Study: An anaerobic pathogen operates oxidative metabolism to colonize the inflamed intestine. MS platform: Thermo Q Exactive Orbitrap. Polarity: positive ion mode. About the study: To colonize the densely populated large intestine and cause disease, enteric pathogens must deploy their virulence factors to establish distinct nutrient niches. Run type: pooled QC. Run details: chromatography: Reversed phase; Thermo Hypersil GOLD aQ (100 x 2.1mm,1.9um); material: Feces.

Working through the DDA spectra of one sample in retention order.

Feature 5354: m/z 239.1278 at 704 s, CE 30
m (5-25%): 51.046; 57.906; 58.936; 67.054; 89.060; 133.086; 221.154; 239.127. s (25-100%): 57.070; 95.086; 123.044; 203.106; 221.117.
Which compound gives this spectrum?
C13H19O4+; most likely C13H18O4 as [M+H]+. No structure assigned. (p = 0.90).
Assigned peaks: 57.070 C4H9+ | 67.054 C5H7+ | 89.060 C4H9O2+ | 95.086 C7H11+ | 123.044 C7H7O2+ | 133.086 C6H13O3+ | 203.106 C13H15O2+ | 221.117 C13H17O3+ | 239.127 C13H19O4+ (precursor)

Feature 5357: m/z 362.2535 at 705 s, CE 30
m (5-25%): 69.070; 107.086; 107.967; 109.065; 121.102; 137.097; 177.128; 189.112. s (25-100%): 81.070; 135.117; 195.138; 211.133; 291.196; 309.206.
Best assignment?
C18H36NO6+; most likely C18H32O6 as [M+NH4]+. No structure assigned. (p = 0.93).
Assigned peaks: 69.070 C5H9+ | 81.070 C6H9+ | 107.086 C8H11+ | 109.065 C7H9O+ | 121.102 C9H13+ | 135.117 C10H15+ | 137.097 C9H13O+ | 177.128 C12H17O+ | 189.112 C9H17O4+ | 195.138 C12H19O2+ | 291.196 C18H27O3+ | 309.206 C18H29O4+

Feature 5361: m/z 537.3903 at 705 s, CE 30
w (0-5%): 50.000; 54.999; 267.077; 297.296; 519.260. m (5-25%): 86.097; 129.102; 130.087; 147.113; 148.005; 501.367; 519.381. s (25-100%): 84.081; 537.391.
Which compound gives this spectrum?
C30H53N2O6+; most likely C30H52N2O6 as [M+H]+. No structure assigned. Likely class: Steroids and steroid derivatives. (p = 0.94).
Assigned peaks: 84.081 C5H10N+ | 86.097 C5H12N+ | 129.102 C6H13N2O+ | 130.087 C6H12NO2+ | 147.113 C6H15N2O2+ | 519.381 C30H51N2O5+ | 537.391 C30H53N2O6+ (precursor)
Structure candidates for C30H52N2O6 [M+H]+, most likely first: Lys-bMCA, CC(CCC(=O)NC(CCCCN)C(=O)O)C1CCC2C3C(O)C(O)C4CC(O)CCC4(C)C3CCC12C (in silico), p=0.07 | Lys-CA, CC(CCC(=O)NC(CCCCN)C(=O)O)C1CCC2C3C(O)CC4CC(O)CCC4(C)C3CC(O)C12C, p=0.05 | none of these, p=0.88

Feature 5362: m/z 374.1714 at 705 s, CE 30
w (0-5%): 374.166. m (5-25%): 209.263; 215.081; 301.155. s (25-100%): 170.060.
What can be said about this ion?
C19H24N3O5+; most likely C19H23N3O5 as [M+H]+. No structure assigned. (p = 0.71).
Assigned peaks: 170.060 C11H8NO+ | 215.081 C12H11N2O2+ | 301.155 C17H21N2O3+

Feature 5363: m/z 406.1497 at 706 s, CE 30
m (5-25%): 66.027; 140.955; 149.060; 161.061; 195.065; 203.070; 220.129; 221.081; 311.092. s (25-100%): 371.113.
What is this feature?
C20H24NO8+; most likely C20H20O8 as [M+NH4]+. No structure assigned. (p = 0.95).
Assigned peaks: 149.060 C9H9O2+ | 161.061 C10H9O2+ | 195.065 C10H11O4+ | 203.070 C12H11O3+ | 221.081 C12H13O4+ | 311.092 C18H15O5+ | 371.113 C20H19O7+

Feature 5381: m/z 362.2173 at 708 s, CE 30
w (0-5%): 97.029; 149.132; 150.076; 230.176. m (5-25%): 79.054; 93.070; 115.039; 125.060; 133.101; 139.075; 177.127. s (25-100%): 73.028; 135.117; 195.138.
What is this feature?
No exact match. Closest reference: 2-[2-[(Z)-pent-2-enyl]-3-[3,4,5-trihydroxy-6-(hydroxymethyl)oxan-2-yl]oxycyclopentyl]acetic acid, CCC=CCC1C(CC(=O)O)CCC1OC1OC(CO)C(O)C(O)C1O ([M+NH4]+ 392.2279), shifted by -30.0106 (-CH2O). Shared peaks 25, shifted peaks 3. That gives C17H28O7 ([M+NH4]+). The formula is firmer than the structure.
Assigned peaks: 79.054 C6H7+ | 93.070 C7H9+ | 97.029 C5H5O2+ | 115.039 C5H7O3+ | 125.060 C7H9O2+ | 133.101 C10H13+ | 135.117 C10H15+ | 139.075 C8H11O2+ | 149.132 C11H17+ | 177.127 C12H17O+ | 195.138 C12H19O2+

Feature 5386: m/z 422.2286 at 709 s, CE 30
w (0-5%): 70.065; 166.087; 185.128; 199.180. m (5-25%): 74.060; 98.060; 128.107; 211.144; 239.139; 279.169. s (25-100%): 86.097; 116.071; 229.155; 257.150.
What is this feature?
C21H32N3O6+; most likely C21H31N3O6 as [M+H]+. No structure assigned. (p = 0.94).
Assigned peaks: 70.065 C4H8N+ | 74.060 C3H8NO+ | 86.097 C5H12N+ | 98.060 C5H8NO+ | 116.071 C5H10NO2+ | 128.107 C7H14NO+ | 166.087 C9H12NO2+ | 185.128 C9H17N2O2+ | 199.180 C11H23N2O+ | 211.144 C11H19N2O2+ | 229.155 C11H21N2O3+ | 239.139 C12H19N2O3+ | 257.150 C12H21N2O4+

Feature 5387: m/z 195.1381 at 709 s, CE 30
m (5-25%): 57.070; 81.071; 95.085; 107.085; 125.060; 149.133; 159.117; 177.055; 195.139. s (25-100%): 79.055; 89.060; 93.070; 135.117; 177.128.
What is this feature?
Ion formula C12H19O2+; adduct and structure open. (p = 1.00).
Assigned peaks: 57.070 C4H9+ | 79.055 C6H7+ | 81.071 C6H9+ | 93.070 C7H9+ | 95.085 C7H11+ | 107.085 C8H11+ | 125.060 C7H9O2+ | 135.117 C10H15+ | 149.133 C11H17+ | 159.117 C12H15+ | 177.128 C12H17O+ | 195.139 C12H19O2+ (precursor)

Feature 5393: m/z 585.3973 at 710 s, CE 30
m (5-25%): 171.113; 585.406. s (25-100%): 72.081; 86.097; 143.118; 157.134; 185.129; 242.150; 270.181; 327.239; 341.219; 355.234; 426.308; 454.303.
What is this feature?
C28H53N6O7+; most likely C28H52N6O7 as [M+H]+. No structure assigned. Likely class: Carboxylic acids and derivatives. (p = 0.99).
Assigned peaks: 72.081 C4H10N+ | 86.097 C5H12N+ | 143.118 C7H15N2O+ | 157.134 C8H17N2O+ | 171.113 C8H15N2O2+ | 185.129 C9H17N2O2+ | 242.150 C11H20N3O3+ | 270.181 C13H24N3O3+ | 327.239 C16H31N4O3+ | 341.219 C16H29N4O4+ | 355.234 C17H31N4O4+ | 426.308 C21H40N5O4+ | 454.303 C22H40N5O5+

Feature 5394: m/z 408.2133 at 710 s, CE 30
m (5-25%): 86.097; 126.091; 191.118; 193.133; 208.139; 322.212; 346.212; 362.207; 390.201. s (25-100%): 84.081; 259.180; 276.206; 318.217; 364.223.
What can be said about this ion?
C20H30N3O6+; most likely C20H29N3O6 as [M+H]+. No structure assigned. (p = 0.83).
Assigned peaks: 84.081 C5H10N+ | 86.097 C5H12N+ | 126.091 C7H12NO+ | 191.118 C11H15N2O+ | 259.180 C16H23N2O+ | 276.206 C16H26N3O+ | 318.217 C18H28N3O2+ | 322.212 C17H28N3O3+ | 346.212 C19H28N3O3+ | 362.207 C19H28N3O4+ | 364.223 C19H30N3O4+

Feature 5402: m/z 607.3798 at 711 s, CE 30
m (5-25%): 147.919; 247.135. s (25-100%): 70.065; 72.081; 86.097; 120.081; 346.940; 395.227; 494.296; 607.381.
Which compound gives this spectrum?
C28H52N6NaO7+; most likely C28H52N6O7 as [M+Na]+. No structure assigned. Likely class: Carboxylic acids and derivatives. Another ion of the same compound would help confirm this. (p = 0.93).
Assigned peaks: 70.065 C4H8N+ | 72.081 C4H10N+ | 86.097 C5H12N+ | 120.081 C8H10N+ | 395.227 C17H32N4NaO5+ | 494.296 C22H41N5NaO6+ | 607.381 C28H52N6NaO7+ (precursor)

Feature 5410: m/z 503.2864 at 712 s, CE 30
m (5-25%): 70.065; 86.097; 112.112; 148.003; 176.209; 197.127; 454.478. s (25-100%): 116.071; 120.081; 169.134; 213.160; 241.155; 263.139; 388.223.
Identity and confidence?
Ion formula C26H39N4O6+; adduct and structure open. (p = 0.96).
Assigned peaks: 70.065 C4H8N+ | 86.097 C5H12N+ | 112.112 C7H14N+ | 116.071 C5H10NO2+ | 120.081 C8H10N+ | 169.134 C9H17N2O+ | 213.160 C11H21N2O2+ | 241.155 C12H21N2O3+ | 263.139 C14H19N2O3+ | 388.223 C21H30N3O4+
